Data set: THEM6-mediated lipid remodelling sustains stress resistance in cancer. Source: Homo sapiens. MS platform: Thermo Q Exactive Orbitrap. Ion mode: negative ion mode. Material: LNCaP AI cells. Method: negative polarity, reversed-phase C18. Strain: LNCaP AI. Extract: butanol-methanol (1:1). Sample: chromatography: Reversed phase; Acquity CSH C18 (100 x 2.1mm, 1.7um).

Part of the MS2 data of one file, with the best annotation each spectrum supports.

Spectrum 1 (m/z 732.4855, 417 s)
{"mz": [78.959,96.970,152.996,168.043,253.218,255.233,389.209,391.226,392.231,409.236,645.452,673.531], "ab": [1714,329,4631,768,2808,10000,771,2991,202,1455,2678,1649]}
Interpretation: Level 3: PS 16:0_16:1 | C38H72NO10P | [M-H]-.
Peak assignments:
  m/z 78.959 O3P-
  m/z 152.996 C3H6O5P-
  m/z 168.043 C4H11NO4P-
  m/z 253.218 C16H29O2-
  m/z 255.233 C16H31O2-
  m/z 389.209 C19H34O6P-
  m/z 391.226 C19H36O6P-
  m/z 409.236 C19H38O7P-
  m/z 645.452 C35H66O8P- (loss of C3H5NO2)

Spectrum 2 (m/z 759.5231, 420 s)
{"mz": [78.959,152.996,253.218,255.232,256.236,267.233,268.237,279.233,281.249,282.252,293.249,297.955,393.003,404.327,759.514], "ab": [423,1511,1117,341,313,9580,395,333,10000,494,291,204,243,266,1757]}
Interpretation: Level 3: PG 17:1_18:1 | C41H77O10P | [M-H]-.
Peak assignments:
  m/z 78.959 O3P-
  m/z 152.996 C3H6O5P-
  m/z 253.218 C16H29O2-
  m/z 267.233 C17H31O2-
  m/z 281.249 C18H33O2-
  m/z 759.514 C41H76O10P- precursor

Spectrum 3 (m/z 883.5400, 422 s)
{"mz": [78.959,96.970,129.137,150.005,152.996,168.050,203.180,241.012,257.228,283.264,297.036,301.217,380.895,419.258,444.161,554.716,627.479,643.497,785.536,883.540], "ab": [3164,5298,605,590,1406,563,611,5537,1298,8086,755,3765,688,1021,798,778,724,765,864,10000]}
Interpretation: [M-H]- of PI 18:0_20:5, C47H81O13P (rule-based lipid annotation).
Peak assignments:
  m/z 78.959 O3P-
  m/z 96.970 H2O4P-
  m/z 152.996 C3H6O5P-
  m/z 241.012 C6H10O8P-
  m/z 257.228 C19H29-
  m/z 283.264 C18H35O2-
  m/z 301.217 C20H29O2-
  m/z 627.479 C36H68O6P-
  m/z 643.497 C40H67O6-
  m/z 785.536 C43H78O10P- (loss of C4H2O3)
  m/z 883.540 C47H80O13P- precursor

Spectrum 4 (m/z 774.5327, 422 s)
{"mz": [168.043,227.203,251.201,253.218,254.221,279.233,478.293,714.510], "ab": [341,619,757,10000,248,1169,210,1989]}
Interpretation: Head-group and chain ions give phosphatidylcholine: PC 16:1_16:1, C40H76NO8P, [M+HCOO]-.
Peak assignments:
  m/z 227.203 C14H27O2-
  m/z 251.201 C16H27O2-
  m/z 253.218 C16H29O2-
  m/z 279.233 C18H31O2-
  m/z 714.510 C39H73NO8P- (loss of C2H4O2)

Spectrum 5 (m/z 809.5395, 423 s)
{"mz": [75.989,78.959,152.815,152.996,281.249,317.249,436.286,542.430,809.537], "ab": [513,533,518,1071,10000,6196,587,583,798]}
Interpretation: Lipid: PG 18:1_21:4 (C45H79O10P, [M-H]-). Double-bond positions are not determined.
Peak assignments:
  m/z 78.959 O3P-
  m/z 152.996 C3H6O5P-
  m/z 281.249 C18H33O2-
  m/z 317.249 C21H33O2-
  m/z 809.537 C45H78O10P- precursor

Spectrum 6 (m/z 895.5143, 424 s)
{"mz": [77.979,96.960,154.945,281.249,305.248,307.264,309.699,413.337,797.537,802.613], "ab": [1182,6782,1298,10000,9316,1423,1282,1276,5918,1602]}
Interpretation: [M+Cl]- of PI 36:3, C45H81O13P. Another ion of the same compound would help confirm this. Confidence 0.92.
Peak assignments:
  m/z 281.249 C18H33O2-
  m/z 305.248 C20H33O2-
  m/z 307.264 C20H35O2-
  m/z 797.537 C45H78ClO9- (loss of H3PO4)

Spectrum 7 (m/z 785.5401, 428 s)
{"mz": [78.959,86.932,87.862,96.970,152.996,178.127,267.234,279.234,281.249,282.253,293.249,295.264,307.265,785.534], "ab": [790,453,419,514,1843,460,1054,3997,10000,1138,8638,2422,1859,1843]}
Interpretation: PG 18:1_19:2, C43H79O10P, [M-H]-; phosphatidylglycerol (or its isomer BMP) by its class-specific fragments.
Peak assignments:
  m/z 78.959 O3P-
  m/z 96.970 H2O4P-
  m/z 152.996 C3H6O5P-
  m/z 267.234 C17H31O2-
  m/z 279.234 C18H31O2-
  m/z 281.249 C18H33O2-
  m/z 293.249 C19H33O2-
  m/z 295.264 C19H35O2-
  m/z 307.265 C20H35O2-
  m/z 785.534 C43H78O10P- precursor

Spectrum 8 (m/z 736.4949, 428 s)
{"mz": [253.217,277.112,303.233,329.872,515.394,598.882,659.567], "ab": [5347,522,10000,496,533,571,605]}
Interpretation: Likely formula C41H72NO8P ([M-H]-, ion C41H71NO8P-). Class: Glycerophospholipids. Confidence 0.95.
Peak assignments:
  m/z 253.217 C16H29O2-
  m/z 303.233 C20H31O2-

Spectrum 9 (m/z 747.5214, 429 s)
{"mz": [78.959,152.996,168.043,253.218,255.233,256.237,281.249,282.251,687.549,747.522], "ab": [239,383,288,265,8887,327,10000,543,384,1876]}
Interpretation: [M-H]- of PG 16:0_18:1, C40H77O10P (rule-based lipid annotation).
Peak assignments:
  m/z 255.233 C16H31O2-
  m/z 281.249 C18H33O2-
  m/z 747.522 C40H76O10P- precursor

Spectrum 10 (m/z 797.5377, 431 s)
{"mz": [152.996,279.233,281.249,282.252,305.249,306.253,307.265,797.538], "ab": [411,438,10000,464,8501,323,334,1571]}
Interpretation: phosphatidylglycerol (or its isomer BMP); PG 18:1_20:3; C44H79O10P; [M-H]-.
Peak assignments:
  m/z 152.996 C3H6O5P-
  m/z 279.233 C18H31O2-
  m/z 281.249 C18H33O2-
  m/z 305.249 C20H33O2-
  m/z 797.538 C44H78O10P- precursor

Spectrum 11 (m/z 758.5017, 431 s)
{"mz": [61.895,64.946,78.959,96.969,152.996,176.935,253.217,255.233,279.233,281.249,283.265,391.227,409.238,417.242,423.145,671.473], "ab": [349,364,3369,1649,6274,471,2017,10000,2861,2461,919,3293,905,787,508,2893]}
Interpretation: Likely formula C40H74NO10P ([M-H]-, ion C40H73NO10P-). Class: Glycerophospholipids. Confidence 0.99.
Peak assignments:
  m/z 78.959 O3P-
  m/z 96.969 H2O4P-
  m/z 152.996 C3H6O5P-
  m/z 253.217 C16H29O2-
  m/z 255.233 C16H31O2-
  m/z 279.233 C18H31O2-
  m/z 281.249 C18H33O2-
  m/z 283.265 C18H35O2-
  m/z 391.227 C26H31O3-
  m/z 417.242 C21H38O6P-

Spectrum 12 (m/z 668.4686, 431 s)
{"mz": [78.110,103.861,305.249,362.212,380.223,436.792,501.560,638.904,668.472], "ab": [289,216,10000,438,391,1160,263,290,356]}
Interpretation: Likely formula C37H68NO7P ([M-H]-, ion C37H67NO7P-). Class: Glycerophospholipids. Confidence 0.99.
Peak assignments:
  m/z 305.249 C20H33O2-
  m/z 668.472 C37H67NO7P- precursor

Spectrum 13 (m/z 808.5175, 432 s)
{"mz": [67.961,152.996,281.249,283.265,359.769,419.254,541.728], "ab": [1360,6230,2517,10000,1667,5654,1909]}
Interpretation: [M-H]- of PS 38:5, C44H76NO10P. Confidence 0.92.
Peak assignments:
  m/z 152.996 C3H6O5P-
  m/z 281.249 C18H33O2-
  m/z 283.265 C18H35O2-

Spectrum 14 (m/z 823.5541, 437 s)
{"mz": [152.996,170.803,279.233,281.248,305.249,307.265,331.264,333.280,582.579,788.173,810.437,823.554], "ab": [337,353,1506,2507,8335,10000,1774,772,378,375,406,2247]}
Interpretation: [M-H]- of PG 20:2_20:3, C46H81O10P (rule-based lipid annotation).
Peak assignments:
  m/z 279.233 C18H31O2-
  m/z 281.248 C18H33O2-
  m/z 305.249 C20H33O2-
  m/z 307.265 C20H35O2-
  m/z 331.264 C22H35O2-
  m/z 333.280 C22H37O2-
  m/z 823.554 C46H80O10P- precursor

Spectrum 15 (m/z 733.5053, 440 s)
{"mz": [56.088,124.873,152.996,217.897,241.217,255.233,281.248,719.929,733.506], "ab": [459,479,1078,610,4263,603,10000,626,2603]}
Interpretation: [M-H]- of PG 15:0_18:1, C39H75O10P (rule-based lipid annotation).
Peak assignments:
  m/z 152.996 C3H6O5P-
  m/z 241.217 C15H29O2-
  m/z 255.233 C16H31O2-
  m/z 733.506 C39H74O10P- precursor

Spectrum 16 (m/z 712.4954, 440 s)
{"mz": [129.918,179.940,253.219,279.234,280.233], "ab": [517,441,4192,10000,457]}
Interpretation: Likely formula C39H72NO8P ([M-H]-, ion C39H71NO8P-). Class: Glycerophospholipids. Confidence 0.99.
Peak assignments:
  m/z 279.234 C18H31O2-

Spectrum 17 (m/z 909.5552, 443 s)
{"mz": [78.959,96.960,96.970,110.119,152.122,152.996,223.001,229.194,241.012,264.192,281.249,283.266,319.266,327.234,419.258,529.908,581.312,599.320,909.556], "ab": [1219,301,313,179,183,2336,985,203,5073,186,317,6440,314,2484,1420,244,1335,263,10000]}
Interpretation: Head-group and chain ions give phosphatidylinositol: PI 18:0_22:6, C49H83O13P, [M-H]-. Double-bond positions are not determined.
Peak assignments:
  m/z 78.959 O3P-
  m/z 96.970 H2O4P-
  m/z 152.996 C3H6O5P-
  m/z 223.001 C6H8O7P-
  m/z 241.012 C6H10O8P-
  m/z 281.249 C18H33O2-
  m/z 327.234 C22H31O2-
  m/z 419.258 C21H40O6P-
  m/z 599.320 C27H52O12P-
  m/z 909.556 C49H82O13P- precursor

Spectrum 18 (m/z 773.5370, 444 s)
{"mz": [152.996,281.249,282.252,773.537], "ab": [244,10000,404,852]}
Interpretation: Likely formula C42H79O10P ([M-H]-, ion C42H78O10P-). Class: Glycerophospholipids. Confidence 0.99.
Peak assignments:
  m/z 281.249 C18H33O2-
  m/z 773.537 C42H78O10P- precursor

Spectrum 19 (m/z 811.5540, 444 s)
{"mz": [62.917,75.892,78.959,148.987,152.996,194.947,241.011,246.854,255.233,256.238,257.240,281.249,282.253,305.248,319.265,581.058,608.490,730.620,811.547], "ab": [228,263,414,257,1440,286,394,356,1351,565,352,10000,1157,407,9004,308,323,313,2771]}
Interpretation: Level 3: PG 18:1_21:3 | C45H81O10P | [M-H]-.
Peak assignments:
  m/z 78.959 O3P-
  m/z 152.996 C3H6O5P-
  m/z 255.233 C16H31O2-
  m/z 281.249 C18H33O2-
  m/z 305.248 C20H33O2-
  m/z 319.265 C21H35O2-
  m/z 811.547 C45H80O10P- precursor

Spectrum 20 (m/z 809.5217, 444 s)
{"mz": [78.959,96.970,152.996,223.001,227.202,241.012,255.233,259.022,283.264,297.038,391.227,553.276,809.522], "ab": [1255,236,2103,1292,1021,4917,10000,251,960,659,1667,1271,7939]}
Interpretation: [M-H]- of PI 16:0_16:0, C41H79O13P (rule-based lipid annotation).
Peak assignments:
  m/z 78.959 O3P-
  m/z 152.996 C3H6O5P-
  m/z 223.001 C6H8O7P-
  m/z 227.202 C14H27O2-
  m/z 241.012 C6H10O8P-
  m/z 255.233 C16H31O2-
  m/z 283.264 C18H35O2-
  m/z 297.038 C9H14O9P-
  m/z 809.522 C41H78O13P- precursor

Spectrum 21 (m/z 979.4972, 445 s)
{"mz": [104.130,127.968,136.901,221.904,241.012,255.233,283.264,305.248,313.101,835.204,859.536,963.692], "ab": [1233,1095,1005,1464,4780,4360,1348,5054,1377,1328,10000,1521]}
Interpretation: Not annotated.

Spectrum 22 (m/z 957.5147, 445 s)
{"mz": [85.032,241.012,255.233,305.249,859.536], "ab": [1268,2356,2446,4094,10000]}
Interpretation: No confident match or formula.
